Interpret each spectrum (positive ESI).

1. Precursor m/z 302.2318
55.055 37
67.055 81 C5H7+
69.070 55 C5H9+
71.049 46 C4H7O+
71.086 30
79.054 45 C6H7+
81.070 125 C6H9+
83.086 36
84.081 36
85.065 52 C5H9O+
86.097 40 C5H12N+
87.044 39
91.054 35
93.070 59 C7H9+
95.049 43 C6H7O+
95.086 174 C7H11+
99.081 34
105.070 54 C8H9+
107.086 48 C8H11+
109.065 32
109.101 57 C8H13+
115.039 30
119.086 49 C9H11+
121.101 41
133.101 41 C10H13+
135.117 33
146.045 41 C5H8NO4+
151.039 31
154.159 36
172.170 999 C10H22NO+
173.173 43
249.186 43 C16H25O2+ (2 H2O + NH3 lost)
266.211 121 C16H28NO2+ (2 H2O lost)
267.194 44
284.221 90 C16H30NO3+ (H2O lost)
302.233 31 C16H32NO4+ (precursor)
Assignment: Ion C16H32NO4+, likely [M+H]+ of C16H31NO4; structure open. Estimated probability 0.80. RT 2.8 min.

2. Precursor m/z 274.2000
67.055 525 C5H7+
69.070 408 C5H9+
79.054 411 C6H7+
81.070 756 C6H9+
91.054 404 C7H7+
93.070 639 C7H9+
95.085 887 C7H11+
97.065 387 C6H9O+
99.080 285 C6H11O+
105.070 618 C8H9+
107.086 589 C8H11+
109.101 518 C8H13+
111.080 267 C7H11O+
117.070 267 C9H9+
118.050 272
119.086 722 C9H11+
121.101 425
131.085 414 C10H11+
133.101 841 C10H13+
135.081 299 C9H11O+
135.117 362 C10H15+
145.101 518 C11H13+
147.117 543 C11H15+
157.101 267 C12H13+
159.117 468 C12H15+
161.096 520 C11H13O+
161.133 306 C12H17+
163.112 258 C11H15O+
173.133 313 C13H17+
175.148 999 C13H19+ (CH9NO4 lost)
179.106 258 C11H15O2+ (C3H13NO2 lost)
193.159 261 C13H21O+ (CH7NO3 lost)
196.133 300 C11H18NO2+ (C3H10O2 lost)
221.154 341 C14H21O2+ (2 H2O + NH3 lost)
239.162 331
256.191 413 C14H26NO3+ (H2O lost)
Assignment: Ion formula C14H28NO4+; adduct and structure open. Estimated probability 1.00. RT 2.9 min.

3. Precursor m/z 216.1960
55.055 283 C4H7+
57.070 278 C4H9+
67.055 217 C5H7+
69.070 409 C5H9+
71.049 134 C4H7O+
72.081 236 C4H10N+
79.055 138 C6H7+
81.070 581 C6H9+
83.086 724 C6H11+
91.054 141
93.070 274 C7H9+
95.086 704 C7H11+
97.065 217 C6H9O+
97.101 488 C7H13+
107.086 425 C8H11+
109.101 256 C8H13+
111.081 223 C7H11O+
118.086 140
119.085 491
120.089 191
121.101 373
123.117 132 C9H15+ (C3H11NO2 lost)
125.096 201
133.101 129
135.117 177 C10H15+ (C2H11NO2 lost)
137.096 316
138.100 135
157.102 166
159.117 132
161.133 167
163.148 999 C12H19+ (2 H2O + NH3 lost)
165.091 150
181.159 545 C12H21O+ (H2O + NH3 lost)
184.133 167
198.149 152
198.185 211 C12H24NO+ (H2O lost)
Assignment: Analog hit: 12-Hydroxy lauric acid | O=C(O)CCCCCCCCCCCO | [M+H]+ | delta -0.9840 | +HN -O. That gives C12H25NO2 ([M+H]+). Most simply O replaced by NH (such as acid to amide), position undetermined. The formula is firmer than the structure. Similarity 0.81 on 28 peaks. RT 2.8 min.

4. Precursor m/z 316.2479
57.070 27
71.049 21
81.070 110 C6H9+
85.065 32
93.070 26
95.086 86 C7H11+
97.101 23
98.096 30
99.080 73 C6H11O+
102.091 34
107.085 24
114.128 66 C7H16N+
116.107 999 C6H14NO+
117.110 28
121.101 25
125.096 39
130.123 160 C7H16NO+
149.096 23
166.123 118 C10H16NO+
174.112 32
182.154 30
184.133 342 C10H18NO2+
198.149 51 C11H20NO2+
214.180 54 C12H24NO2+
216.160 342 C11H22NO3+
230.175 23
249.185 21
281.210 29
298.237 133 C17H32NO3+ (H2O lost)
316.249 105 C17H34NO4+ (precursor)
Assignment: Best ion formula, uncertain: C17H34NO4+. Estimated probability 0.89. RT 2.8 min.

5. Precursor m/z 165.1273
55.018 44 C3H3O+
55.055 56 C4H7+
56.965 44
57.034 121 C3H5O+
61.029 64
67.055 209 C5H7+ (C6H10O lost)
69.034 367 C4H5O+ (C7H12 lost)
69.070 54 C5H9+ (C6H8O lost)
79.054 156 C6H7+ (C5H10O lost)
81.034 101 C5H5O+ (C6H12 lost)
81.070 404 C6H9+ (C5H8O lost)
83.049 153 C5H7O+ (C6H10 lost)
85.028 108
91.054 221 C7H7+ (C4H10O lost)
93.070 246 C7H9+ (C4H8O lost)
95.049 159 C6H7O+ (C5H10 lost)
95.085 178 C7H11+ (C4H6O lost)
97.065 83 C6H9O+ (C5H8 lost)
99.044 54
105.070 392 C8H9+ (C3H8O lost)
107.086 184 C8H11+ (C3H6O lost)
109.065 115 C7H9O+ (C4H8 lost)
109.101 68 C8H13+ (C3H4O lost)
111.044 52
119.086 474 C9H11+ (C2H6O lost)
120.081 247
121.101 418
123.080 115 C8H11O+ (C3H6 lost)
123.117 98 C9H15+ (C2H2O lost)
124.087 127
129.055 47
137.096 118 C9H13O+ (C2H4 lost)
147.066 62
147.081 72
147.117 703 C11H15+ (H2O lost)
165.127 999 C11H17O+ (precursor)
Assignment: Level 4: C11H17O+. RT 2.9 min.

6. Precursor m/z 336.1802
67.055 136 C5H7+
69.070 105 C5H9+
79.054 96 C6H7+
81.070 199 C6H9+
83.086 85 C6H11+
85.065 80 C5H9O+
91.054 81 C7H7+
93.070 132 C7H9+
95.049 82 C6H7O+
95.086 203 C7H11+
97.065 80 C6H9O+
97.101 83 C7H13+
99.044 77 C5H7O2+
105.070 99 C8H9+
107.086 145 C8H11+
109.065 101 C7H9O+
109.101 95 C8H13+
111.080 79 C7H11O+
119.086 143 C9H11+
120.081 999 C8H10N+
121.101 100
123.080 87 C8H11O+
125.096 136 C8H13O+
131.086 81 C10H11+
133.101 118 C10H13+
137.096 92 C9H13O+
145.101 97 C11H13+
149.096 91 C10H13O+
151.112 82 C10H15O+
152.057 89
166.086 197 C9H12NO2+
272.164 331 C17H22NO2+ (CH2O2 + H2O lost)
290.175 148 C17H24NO3+ (CH2O2 lost)
318.209 104
319.234 77
336.182 135 C18H26NO5+ (precursor)
Assignment: Ion C18H26NO5+, likely [M+H]+ of C18H25NO5; structure open. Class: Carboxylic acids and derivatives. Estimated probability 0.93. RT 2.9 min.
Candidates for C18H25NO5 [M+H]+, with the chance of each: 9-[[(1S)-1-carboxy-2-phenylethyl]amino]-9-oxononanoic acid, O=C(O)CCCCCCCC(=O)NC(Cc1ccccc1)C(=O)O (in silico), p=0.19; none of these, p=0.81

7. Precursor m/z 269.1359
55.055 82 C4H7+
67.055 166 C5H7+
69.070 106 C5H9+
71.049 80 C4H7O+
79.054 125 C6H7+
81.070 223 C6H9+
83.049 79 C5H7O+
91.054 79 C7H7+
93.070 185 C7H9+
95.049 80 C6H7O+
95.086 243 C7H11+
101.060 168 C5H9O2+
105.070 125 C8H9+
107.086 255 C8H11+
109.101 133 C8H13+
111.080 76 C7H11O+
119.086 101 C9H11+
121.101 146
123.117 107 C9H15+
125.096 87 C8H13O+
131.086 102 C10H11+
133.101 135 C10H13+
135.117 93 C10H15+
139.075 76 C8H11O2+
145.101 78 C11H13+
149.096 78 C10H13O+
149.133 77 C11H17+
159.117 76
173.132 139
197.133 110
215.144 104
233.154 225
250.144 118
251.165 132
251.210 88
269.135 999 C12H22NaO5+ (precursor)
Assignment: Ion formula C12H22NaO5+; adduct and structure open. This ion alone may not settle the call. Estimated probability 0.98. RT 2.8 min.

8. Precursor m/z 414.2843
67.055 126 C5H7+
71.086 116 C5H11+
81.070 158 C6H9+
86.060 999 C4H8NO+
87.044 239 C4H7O2+
93.070 155 C7H9+
95.086 194 C7H11+
98.060 410 C5H8NO+
99.080 129 C6H11O+
104.071 210 C4H10NO2+
107.086 146 C8H11+
109.101 108 C8H13+
119.086 128 C9H11+
121.101 113
125.096 129 C8H13O+
126.055 125 C6H8NO2+
133.101 113 C10H13+
137.096 107 C9H13O+
139.112 116 C9H15O+
149.096 118 C10H13O+
151.112 104 C10H15O+
184.133 151 C10H18NO2+
198.149 380 C11H20NO2+
202.144 123 C10H20NO3+
211.132 109 C12H19O3+
212.165 471 C12H22NO2+
214.180 155 C12H24NO2+
216.160 428 C11H22NO3+
228.160 101 C12H22NO3+
229.191 372
252.159 204 C14H22NO3+
288.180 441 C14H26NO5+
293.210 224 C18H29O3+
300.180 128 C15H26NO5+
396.275 231 C22H38NO5+ (H2O lost)
414.284 492 C22H40NO6+ (precursor)
Assignment: Best ion formula, uncertain: C22H40NO6+. Estimated probability 0.80. RT 2.9 min.

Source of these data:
Source given for the study: environmental samples
Mass spectrometer: Q Exactive
Preparation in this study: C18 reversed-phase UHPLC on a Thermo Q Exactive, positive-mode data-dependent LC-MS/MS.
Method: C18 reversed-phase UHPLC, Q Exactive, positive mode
Title: EMP 500 Metabolomics
Tags: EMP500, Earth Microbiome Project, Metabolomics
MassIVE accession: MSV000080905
